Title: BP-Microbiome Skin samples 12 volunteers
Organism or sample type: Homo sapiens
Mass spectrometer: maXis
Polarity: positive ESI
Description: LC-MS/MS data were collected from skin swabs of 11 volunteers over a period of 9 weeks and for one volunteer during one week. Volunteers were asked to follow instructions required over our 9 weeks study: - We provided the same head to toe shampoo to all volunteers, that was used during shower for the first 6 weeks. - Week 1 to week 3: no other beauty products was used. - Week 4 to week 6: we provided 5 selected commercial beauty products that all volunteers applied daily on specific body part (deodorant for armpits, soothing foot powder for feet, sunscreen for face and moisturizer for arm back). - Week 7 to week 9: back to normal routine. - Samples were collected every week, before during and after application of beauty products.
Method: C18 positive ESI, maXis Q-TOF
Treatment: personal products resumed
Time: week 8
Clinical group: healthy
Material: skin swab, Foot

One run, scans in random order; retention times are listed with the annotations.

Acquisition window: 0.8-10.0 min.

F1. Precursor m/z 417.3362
399.327 100 C27H43O2+ loss of H2O
353.322 43 C26H41+ loss of CH2O2 + H2O
241.194 23 C18H25+
381.316 21 C27H41O+ loss of 2 H2O
382.316 20
270.238 18
417.336 18 C27H45O3+ precursor
277.216 15 C18H29O2+
186.142 14
287.200 14 C19H27O2+
400.327 14
275.278 13
399.388 13
131.082 12
228.189 12
135.121 12
191.180 12 C14H23+
199.147 11 C15H19+
278.287 11
161.132 11 C12H17+
332.995 11
339.304 11 C25H39+ loss of C2H6O3
F2. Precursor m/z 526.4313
526.431 100 C27H60NO8+ precursor
509.405 82 C27H57O8+ loss of NH3
133.086 25
327.202 23 C14H31O8+
177.114 22
510.407 16
89.060 12
111.115 11 C8H15+
195.129 8
271.264 8 C17H35O2+
421.356 7
113.134 7
511.418 6
328.205 5
134.087 5
397.052 4
494.304 4
141.165 4 C10H21+
403.191 4
524.355 4
272.144 4
377.342 4 C25H45O2+
F3. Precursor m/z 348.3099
313.271 100 C19H37O3+ loss of H2O + NH3
239.236 91 C16H31O+
331.284 71 C19H39O4+ loss of NH3
332.306 49
75.043 49 C3H7O2+
109.034 45
95.086 44 C7H11+
333.291 42
298.283 39
85.102 38 C6H13+
240.238 38
314.280 36
295.245 35
140.071 35
334.342 32
290.019 30
257.246 29 C16H33O2+ loss of C3H9NO2
292.931 28
151.093 21
195.250 4
345.882 4
F4. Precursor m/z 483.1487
181.050 100 C9H9O4+
343.100 19 C15H19O9+
151.041 11
182.056 10
481.274 9
241.071 8 C11H13O6+
231.108 7
140.068 7
155.076 7
199.063 7
133.047 6
137.064 6
207.068 6
153.128 6 C10H17O+
169.045 6
448.910 6
325.086 6
295.080 6 C14H15O7+
249.078 5
326.089 5
177.056 5 C10H9O3+
350.058 5
F5. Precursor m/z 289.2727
89.060 100
107.070 88 C4H11O3+
95.084 39 C7H11+
85.099 36
108.071 32
245.119 29
113.132 25 C8H17+
249.939 15

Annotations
F1 (417.3362): Ion formula C27H45O3+; adduct and structure open. (p = 0.98). Retention 8.19 min.
F2 (526.4313): Ion formula C27H60NO8+; adduct and structure open. (p = 0.92). Retention 7.00 min.
F3 (348.3099): Ion formula C19H42NO4+; adduct and structure open. (p = 0.91). Retention 7.48 min.
F4 (483.1487): Ion formula C22H27O12+; adduct and structure open. This ion alone may not settle the call. (p = 0.91). Retention 2.94 min.
F5 (289.2727): Likely formula C17H36O3 ([M+H]+, ion C17H37O3+). (p = 0.94). Retention 7.31 min.
Chance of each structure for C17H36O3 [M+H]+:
  2-(2-tridecoxyethoxy)ethanol, CCCCCCCCCCCCCOCCOCCO 0.39
  2-[2-(11-methyldodecoxy)ethoxy]ethanol, CC(C)CCCCCCCCCCOCCOCCO 0.04
  not listed 0.57
